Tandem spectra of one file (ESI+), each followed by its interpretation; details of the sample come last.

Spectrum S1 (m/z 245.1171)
81.033,3% <C5H5O+ (C10H12O2 lost)>
107.049,5% <C7H7O+ (C8H10O2 lost)>
143.086,4% <C11H11+ (C4H6O3 lost)>
147.044,4% <C9H7O2+ (C6H10O lost)>
157.065,9% <C11H9O+ (C4H8O2 lost)>
157.101,9% <C12H13+ (C3H4O3 lost)>
171.080,19% <C12H11O+ (C3H6O2 lost)>
185.096,27% <C13H13O+ (C2H4O2 lost)>
213.091,67% <C14H13O2+ (CH4O lost)>
245.117,100% <precursor>
Call: The ion is C15H17O3+. Elutes at 240 s.

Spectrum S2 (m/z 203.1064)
105.070,11% <C8H9+ (C5H6O2 lost)>
129.070,51% <C10H9+ (C3H6O2 lost)>
133.065,23% <C9H9O+ (C4H6O lost)>
143.086,59% <C11H11+ (C2H4O2 lost)>
147.081,20% <C10H11O+ (C3H4O lost)>
157.101,28% <C12H13+ (CH2O2 lost)>
161.096,11% <C11H13O+ (C2H2O lost)>
175.112,10% <C12H15O+ (CO lost)>
185.096,21% <C13H13O+ (H2O lost)>
203.107,100% <precursor>
Call: The ion is C13H15O2+. Elutes at 216 s.

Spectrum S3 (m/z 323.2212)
79.054,35% <C6H7+>
81.070,53% <C6H9+>
93.070,41% <C7H9+>
95.085,33% <C7H11+>
97.101,33% <C7H13+>
107.085,35% <C8H11+>
125.096,45% <C8H13O+ (C11H18O3 lost)>
273.185,42%
291.195,100%
323.220,58% <precursor>
Call: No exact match. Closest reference: FA 18:3;O2 ([M+H-H2O]+ 293.2111), shifted by +30.0106 (+CH2O). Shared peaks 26, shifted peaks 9. Ion formula C19H31O4+. The scaffold is a hypothesis. Elutes at 343 s.

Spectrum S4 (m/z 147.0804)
55.935,8%
88.968,7%
91.054,51% <C7H7+ (C3H4O lost)>
105.070,27% <C8H9+ (C2H2O lost)>
117.070,8% <C9H9+ (CH2O lost)>
119.085,44% <C9H11+ (CO lost)>
123.964,17%
128.951,40%
129.070,21% <C10H9+ (H2O lost)>
147.080,100% <precursor>
Call: The ion is C10H11O+. Elutes at 250 s.

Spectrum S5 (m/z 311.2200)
67.055,73% <C5H7+>
69.070,80% <C5H9+>
71.086,60% <C5H11+>
81.070,100% <C6H9+>
83.086,65% <C6H11+>
93.070,59% <C7H9+>
95.085,52% <C7H11+>
97.101,67% <C7H13+>
125.096,58% <C8H13O+ (C10H18O3 lost)>
293.211,78% <C18H29O3+ (H2O lost)>
Call: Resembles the [M+H]+ spectrum of FA 18:2;O (m/z 297.2424); the precursor differs by +O -H2. (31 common, 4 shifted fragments) Ion C18H31O4+, neutral C18H30O4. Suggests CH2 oxidized to a carbonyl. Treat the relationship as a lead only. Elutes at 340 s.

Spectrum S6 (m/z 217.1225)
119.086,17% <C9H11+ (C5H6O2 lost)>
129.070,20% <C10H9+ (C4H8O2 lost)>
133.065,15% <C9H9O+ (C5H8O lost)>
133.101,16% <C10H13+ (C4H4O2 lost)>
143.086,29% <C11H11+ (C3H6O2 lost)>
147.081,14% <C10H11O+ (C4H6O lost)>
157.101,26% <C12H13+ (C2H4O2 lost)>
171.117,23% <C13H15+ (CH2O2 lost)>
199.111,34% <C14H15O+ (H2O lost)>
217.123,100% <precursor>
Call: The ion is C14H17O2+. Elutes at 324 s.

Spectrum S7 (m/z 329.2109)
71.086,34% <C5H11+>
99.081,17% <C6H11O+>
101.060,16% <C5H9O2+>
181.102,15% <C14H13+ (C7H16O3 lost)>
185.096,16% <C13H13O+ (C8H16O2 lost)>
213.092,14%
255.174,49% <C18H23O+ (C3H6O2 lost)>
269.189,34% <C19H25O+ (C2H4O2 lost)>
297.184,64% <C20H25O2+ (CH4O lost)>
329.212,100% <precursor>
Call: The ion is C21H29O3+. Elutes at 301 s.

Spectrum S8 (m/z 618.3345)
60.081,2%
86.096,27% <C5H12N+>
104.107,5% <C5H14NO+>
125.000,5%
146.982,13% <C2H5NaO4P+>
184.073,100%
185.077,2%
313.273,1%
435.269,12%
559.267,5%
Call: The ion is C28H54NNaO10P+. Likely class: Glycerophospholipids. Elutes at 383 s.

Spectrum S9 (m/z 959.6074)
62.060,29% <C2H8NO+>
83.086,4% <C6H11+>
95.085,5% <C7H11+>
104.107,8% <C5H14NO+>
184.073,36% <C5H15NO4P+>
339.289,100% <C21H39O3+>
340.294,7%
423.033,5%
462.299,15%
480.310,8%
Call: The ion is C46H93N2O14P2+. Likely class: Glycerophospholipids. Elutes at 380 s.

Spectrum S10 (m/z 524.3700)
60.081,3%
72.938,2%
86.097,12% <C5H12N+>
91.054,3%
104.107,100% <C5H14NO+>
125.000,3%
184.073,16% <C5H15NO4P+>
197.768,2%
506.362,5%
Call: The ion is C26H55NO7P+. Likely class: Glycerophospholipids. Elutes at 319 s.

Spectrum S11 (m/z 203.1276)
83.086,23% <C6H11+ (C4H8O4 lost)>
91.054,21% <C7H7+ (C3H12O4 lost)>
93.070,22% <C7H9+ (C3H10O4 lost)>
97.101,95% <C7H13+ (C3H6O4 lost)>
105.070,27% <C8H9+ (C2H10O4 lost)>
107.085,32% <C8H11+ (C2H8O4 lost)>
119.085,19% <C9H11+ (CH8O4 lost)>
125.096,100% <C8H13O+ (C2H6O3 lost)>
133.101,19%
135.080,22% <C9H11O+ (CH8O3 lost)>
Call: Likely formula C10H18O4 ([M+H]+, ion C10H19O4+). Elutes at 348 s.
Ranked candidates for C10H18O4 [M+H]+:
- 0.30 COC(=O)CCCCCCCC(=O)O
- 0.15 Sebacic acid, O=C(O)CCCCCCCCC(=O)O
- 0.55 not listed

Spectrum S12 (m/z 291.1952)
81.070,21% <C6H9+>
93.070,26% <C7H9+ (C11H18O3 lost)>
107.085,23% <C8H11+ (C10H16O3 lost)>
109.065,42% <C7H9O+ (C11H18O2 lost)>
119.085,18% <C9H11+ (C9H16O3 lost)>
131.085,23% <C10H11+ (C8H16O3 lost)>
135.080,70% <C9H11O+ (C9H16O2 lost)>
157.101,21% <C12H13+ (C6H14O3 lost)>
273.184,38% <C18H25O2+ (H2O lost)>
291.195,100% <precursor>
Call: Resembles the [M+H-H2O]+ spectrum of FA 18:3;O2 (m/z 293.2111); the precursor differs by -H2. (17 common, 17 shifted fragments) That gives C18H27O3+. The link is tentative. Elutes at 272 s.

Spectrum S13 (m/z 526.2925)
67.055,29% <C5H7+>
79.054,34% <C6H7+>
81.070,23% <C6H9+>
91.054,36% <C7H7+>
93.070,38% <C7H9+>
105.070,17% <C8H9+>
119.085,26% <C9H11+>
131.085,25% <C10H11+>
184.073,13% <C5H15NO4P+>
385.273,100% <C25H37O3+ (C2H8NO4P lost)>
Call: The ion is C27H45NO7P+. Likely class: Glycerophospholipids. Elutes at 355 s.

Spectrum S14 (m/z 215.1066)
95.085,24% <C7H11+ (C7H4O2 lost)>
129.070,36% <C10H9+ (C4H6O2 lost)>
145.064,29% <C10H9O+ (C4H6O lost)>
145.101,40% <C11H13+ (C3H2O2 lost)>
155.086,24% <C12H11+ (C2H4O2 lost)>
169.101,35% <C13H13+ (CH2O2 lost)>
171.081,21% <C12H11O+ (C2H4O lost)>
173.096,25% <C12H13O+ (C2H2O lost)>
183.104,32%
215.107,100% <precursor>
Call: The ion is C14H15O2+. Elutes at 346 s.

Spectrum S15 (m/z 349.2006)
67.054,17% <C5H7+>
71.086,35% <C5H11+>
79.054,29% <C6H7+>
91.054,17% <C7H7+>
93.070,17% <C7H9+>
105.070,30% <C8H9+>
131.085,18% <C10H11+>
177.128,16%
331.191,45% <C20H27O4+ (H2O lost)>
349.200,100% <precursor>
Call: The ion is C20H29O5+. Elutes at 258 s.

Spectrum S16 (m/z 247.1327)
121.028,26% <C7H5O2+ (C8H14O lost)>
129.070,28% <C10H9+ (C5H10O3 lost)>
131.085,25% <C10H11+ (C5H8O3 lost)>
143.085,23% <C11H11+ (C4H8O3 lost)>
145.064,25% <C10H9O+ (C5H10O2 lost)>
145.101,56% <C11H13+ (C4H6O3 lost)>
169.101,67% <C13H13+ (C2H6O3 lost)>
173.096,22% <C12H13O+ (C3H6O2 lost)>
215.107,100% <C14H15O2+ (CH4O lost)>
247.132,67% <precursor>
Call: The ion is C15H19O3+. Elutes at 346 s.

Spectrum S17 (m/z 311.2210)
67.055,34% <C5H7+>
83.086,51% <C6H11+>
95.049,37% <C6H7O+>
97.101,45% <C7H13+>
99.080,37% <C6H11O+>
125.096,43% <C8H13O+ (C10H18O3 lost)>
163.112,55% <C11H15O+ (C7H16O3 lost)>
195.139,34%
271.083,45%
293.210,100% <C18H29O3+ (H2O lost)>
Call: Level 3: related to FA 18:2;O, with +O -H2 (+13.9793 Da). (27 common, 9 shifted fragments) Ion C18H31O4+, neutral C18H30O4. The link is tentative. Elutes at 278 s.

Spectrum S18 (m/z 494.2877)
71.086,16% <C5H11+>
81.070,31% <C6H9+>
95.086,43% <C7H11+>
109.101,32% <C8H13+>
169.159,18% <C11H21O+>
183.138,54% <C11H19O2+>
243.159,19% <C13H23O4+>
251.237,32% <C17H31O+>
279.231,28% <C18H31O2+>
353.269,100% <C21H37O4+ (C2H8NO4P lost)>
Call: The ion is C23H45NO8P+. Likely class: Glycerophospholipids. Elutes at 314 s.

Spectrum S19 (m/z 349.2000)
55.019,22% <C3H3O+>
68.051,24%
81.034,27% <C5H5O+>
95.049,27% <C6H7O+>
313.180,36% <C20H25O3+ (2 H2O lost)>
349.200,100% <precursor>
Call: The ion is C20H29O5+. Elutes at 217 s.
Ranked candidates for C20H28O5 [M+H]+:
- 0.07 CC1C(=O)C(O)C2C(C)(C)C(=O)CCC2(C)C1(O)CCc1ccoc1
- 0.05 CCC(O)C(=O)C1C(C)(C)C(=O)CCC1(C)C(=O)CCc1ccoc1
- 0.04 C1=CC2OC3CCC4OC5C=CCOC5CCC4OC3CCC2OC1
- 0.84 not listed

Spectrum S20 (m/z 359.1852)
71.086,100% <C5H11+>
93.070,23% <C7H9+>
99.080,44% <C6H11O+>
101.060,72% <C5H9O2+>
121.065,67% <C8H9O+>
129.055,42% <C6H9O3+>
149.060,45% <C9H9O2+>
151.112,23% <C10H15O+>
231.102,40% <C14H15O3+ (C7H12O2 lost)>
329.174,66% <C20H25O4+ (CH2O lost)>
Call: The ion is best explained as C21H27O5+. Elutes at 323 s.

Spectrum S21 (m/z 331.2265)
131.086,27% <C10H11+>
143.086,24% <C11H11+ (C10H20O3 lost)>
145.101,22% <C11H13+ (C10H18O3 lost)>
169.101,25% <C13H13+ (C8H18O3 lost)>
173.095,22% <C12H13O+ (C9H18O2 lost)>
183.117,23% <C14H15+ (C7H16O3 lost)>
257.190,25% <C18H25O+ (C3H6O2 lost)>
271.206,35% <C19H27O+ (C2H4O2 lost)>
299.200,73% <C20H27O2+ (CH4O lost)>
331.227,100% <precursor>
Call: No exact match. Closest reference: Prostaglandin E2, CCCCCC(O)C=CC1C(O)CC(=O)C1CC=CCCCC(=O)O ([M+H-2H2O]+ 317.2111), shifted by +14.0157 (+CH2). (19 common, 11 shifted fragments) Ion formula C21H31O3+. Treat the relationship as a lead only. Elutes at 332 s.

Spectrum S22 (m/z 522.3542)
60.081,2%
86.096,14% <C5H12N+>
104.107,100% <C5H14NO+>
125.000,2%
125.048,1%
184.073,14% <C5H15NO4P+>
215.849,1%
228.994,1%
268.080,1%
522.356,9% <precursor>
Call: The ion is C26H53NO7P+. Likely class: Glycerophospholipids. Elutes at 327 s.

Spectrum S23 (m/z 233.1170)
91.054,37% <C7H7+ (C7H10O3 lost)>
105.070,33% <C8H9+ (C6H8O3 lost)>
117.070,35% <C9H9+ (C5H8O3 lost)>
131.086,56% <C10H11+ (C4H6O3 lost)>
145.101,26% <C11H13+ (C3H4O3 lost)>
159.081,100% <C11H11O+ (C3H6O2 lost)>
159.117,24% <C12H15+ (C2H2O3 lost)>
173.096,27% <C12H13O+ (C2H4O2 lost)>
173.133,24%
233.118,41% <precursor>
Call: The ion is C14H17O3+. Elutes at 307 s.

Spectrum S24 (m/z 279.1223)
67.055,43% <C5H7+>
81.070,45% <C6H9+ (C9H10O5 lost)>
95.086,39% <C7H11+ (C8H8O5 lost)>
155.086,33% <C12H11+ (C3H8O5 lost)>
159.081,74% <C11H11O+ (C4H8O4 lost)>
187.075,62% <C12H11O2+ (C3H8O3 lost)>
201.091,100% <C13H13O2+ (C2H6O3 lost)>
205.086,55% <C12H13O3+ (C3H6O2 lost)>
219.102,65% <C13H15O3+ (C2H4O2 lost)>
229.086,90% <C14H13O3+ (CH6O2 lost)>
Call: The ion is C15H19O5+. Elutes at 316 s.

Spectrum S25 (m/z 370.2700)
67.055,73% <C5H7+>
71.086,100% <C5H11+>
81.070,82% <C6H9+>
93.070,57% <C7H9+>
95.086,54% <C7H11+>
99.080,76% <C6H11O+>
109.101,69% <C8H13+>
151.112,80% <C10H15O+>
173.117,51% <C9H17O3+ (C10H19N3O lost)>
277.216,73% <C18H29O2+ (CH7N3O2 lost)>
Call: Level 4: C19H35N3O4 | [M+H]+. Elutes at 309 s.

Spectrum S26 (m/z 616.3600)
71.049,22% <C4H7O+>
79.054,11% <C6H7+>
81.070,24% <C6H9+>
86.096,87% <C5H12N+>
137.059,31% <C8H9O2+>
146.982,57% <C2H5NaO4P+>
184.073,26%
433.292,100% <C24H42NaO5+ (C5H14NO4P lost)>
475.343,32%
557.286,37% <C26H47NaO9P+ (C3H9N lost)>
Call: The ion is C29H56NNaO9P+. Elutes at 395 s.

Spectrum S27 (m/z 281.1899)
67.055,32% <C5H7+>
79.055,14% <C6H7+>
81.070,27% <C6H9+>
93.070,13% <C7H9+ (C13H16O lost)>
95.085,15% <C7H11+ (C13H14O lost)>
107.086,11% <C8H11+ (C12H14O lost)>
169.101,14% <C13H13+ (C7H12O lost)>
225.129,11%
263.178,12% <C20H23+ (H2O lost)>
281.190,100% <precursor>
Call: The ion is C20H25O+. Elutes at 323 s.

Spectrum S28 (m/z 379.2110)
71.086,30% <C5H11+>
133.065,16% <C9H9O+>
147.081,14% <C10H11O+>
149.060,17% <C9H9O2+>
217.122,18% <C14H17O2+ (C7H14O4 lost)>
283.169,19% <C19H23O2+ (C2H8O4 lost)>
329.174,25% <C20H25O4+ (CH6O2 lost)>
347.185,16% <C20H27O5+ (CH4O lost)>
361.202,18% <C21H29O5+ (H2O lost)>
379.210,100% <precursor>
Call: The ion is C21H31O6+. Elutes at 266 s.

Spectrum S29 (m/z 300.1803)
84.044,100% <C4H6NO+>
93.070,9% <C7H9+>
105.070,6% <C8H9+ (C7H17NO5 lost)>
139.112,18% <C9H15O+ (C6H11NO4 lost)>
149.096,6% <C10H13O+ (C5H13NO4 lost)>
185.117,22% <C10H17O3+ (C5H9NO2 lost)>
201.059,5%
250.144,8% <C14H20NO3+ (CH6O2 lost)>
264.731,5%
300.180,11% <precursor>
Call: The ion is C15H26NO5+. Elutes at 234 s.

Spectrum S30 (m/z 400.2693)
55.055,64% <C4H7+>
69.070,44% <C5H9+>
79.054,58% <C6H7+>
81.070,46% <C6H9+>
95.085,100% <C7H11+>
109.101,50% <C8H13+>
119.085,64% <C9H11+>
191.918,55%
Call: The ion is C21H38NO6+. Elutes at 310 s.

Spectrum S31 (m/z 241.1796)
71.049,100% <C4H7O+ (C10H18O2 lost)>
81.070,42% <C6H9+ (C8H16O3 lost)>
93.070,25% <C7H9+ (C7H16O3 lost)>
95.086,23% <C7H11+ (C7H14O3 lost)>
135.117,24% <C10H15+ (C4H10O3 lost)>
159.117,36% <C12H15+ (C2H10O3 lost)>
171.117,30% <C13H15+ (CH10O3 lost)>
173.133,31% <C13H17+ (CH8O3 lost)>
185.132,27%
199.148,24%
Call: Tentative composition C14H25O3+. Elutes at 344 s.

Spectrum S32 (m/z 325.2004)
57.034,31% <C3H5O+>
67.055,35% <C5H7+>
93.070,30% <C7H9+>
97.065,33% <C6H9O+>
123.080,31% <C8H11O+>
125.096,29% <C8H13O+>
159.081,47% <C11H11O+ (C7H18O4 lost)>
233.154,58% <C15H21O2+ (C3H8O3 lost)>
271.170,35% <C18H23O2+ (3 H2O lost)>
289.179,100% <C18H25O3+ (2 H2O lost)>
Call: The ion is C18H29O5+. Another ion of the same compound would help confirm this. Elutes at 292 s.

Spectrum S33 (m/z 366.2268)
71.086,4% <C5H11+>
91.054,4% <C7H7+>
95.085,4% <C7H11+>
119.086,6% <C9H11+>
147.080,5% <C10H11O+>
274.180,17% <C17H24NO2+ (C3H8O3 lost)>
302.174,38% <C18H24NO3+ (C2H8O2 lost)>
306.206,7% <C18H28NO3+ (C2H4O2 lost)>
334.201,100% <C19H28NO4+ (CH4O lost)>
335.204,7%
Call: Likely formula C20H31NO5 ([M+H]+, ion C20H32NO5+). Elutes at 223 s.

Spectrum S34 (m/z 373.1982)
67.055,6% <C5H7+>
69.070,4% <C5H9+>
93.070,5% <C7H9+>
95.086,5% <C7H11+>
105.070,4% <C8H9+>
119.086,6% <C9H11+>
131.086,6% <C10H11+>
135.081,4% <C9H11O+>
245.114,45% <C13H18NaO3+ (C7H12O2 lost)>
373.198,100% <precursor>
Call: Likely formula C20H30O5 ([M+Na]+, ion C20H30NaO5+). Elutes at 326 s.
Ranked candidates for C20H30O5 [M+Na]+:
- 0.15 TXA3, CCC=CCC(O)C=CC1OC2CC(O2)C1CC=CCCCC(=O)O
- 0.03 CCC=CCC(O)C(O)CC1OC1C=CC1CC=CCCCC(=O)O1 (in silico)
- 0.03 O=C1OC(CO)(COC(=O)C2CCCCC2)CC1=CC1CCCCC1
- 0.79 not listed

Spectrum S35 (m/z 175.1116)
91.054,22% <C7H7+ (C5H8O lost)>
105.070,18% <C8H9+ (C4H6O lost)>
119.085,26% <C9H11+ (C3H4O lost)>
129.070,21% <C10H9+ (C2H6O lost)>
133.065,13% <C9H9O+ (C3H6 lost)>
133.101,18% <C10H13+ (C2H2O lost)>
147.080,14% <C10H11O+ (C2H4 lost)>
147.117,13% <C11H15+ (CO lost)>
157.101,18% <C12H13+ (H2O lost)>
175.112,100% <precursor>
Call: The ion is C12H15O+. Elutes at 257 s.

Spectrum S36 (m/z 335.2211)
71.086,52% <C5H11+>
99.080,37% <C6H11O+>
117.070,16% <C9H9+>
183.117,27% <C14H15+ (C6H16O4 lost)>
185.097,27%
201.128,51% <C14H17O+ (C6H14O3 lost)>
203.107,26% <C13H15O2+ (C7H16O2 lost)>
299.201,24% <C20H27O2+ (2 H2O lost)>
317.212,27% <C20H29O3+ (H2O lost)>
335.220,100% <precursor>
Call: The ion is C20H31O4+. Elutes at 263 s.

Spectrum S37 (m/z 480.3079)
62.060,19% <C2H8NO+>
69.070,7% <C5H9+>
83.086,8% <C6H11+>
88.039,10% <C3H6NO2+>
95.086,7% <C7H11+>
155.011,9% <C3H8O5P+>
184.073,8% <C5H15NO4P+>
308.294,13% <C20H38NO+ (C3H9O6P lost)>
339.289,100% <C21H39O3+ (C2H8NO4P lost)>
340.293,15%
Call: The ion is C23H47NO7P+. Elutes at 399 s.

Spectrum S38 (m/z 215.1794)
95.085,17% <C7H11+ (C9H12 lost)>
117.070,14% <C9H9+ (C7H14 lost)>
119.086,6% <C9H11+ (C7H12 lost)>
131.085,34% <C10H11+ (C6H12 lost)>
133.101,16% <C10H13+ (C6H10 lost)>
145.101,21% <C11H13+ (C5H10 lost)>
151.940,16%
159.117,26% <C12H15+ (C4H8 lost)>
173.132,18% <C13H17+ (C3H6 lost)>
215.180,100% <precursor>
Call: The ion is C16H23+. Elutes at 369 s.

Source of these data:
Species: Mus musculus
Instrument: Q Exactive
Sex: female
Method: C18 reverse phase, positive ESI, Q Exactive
Extract: methanol-water (1:1)
Title: ABX 3D Mouse Plates 17-21
Tags: Antibiotics, mouse models
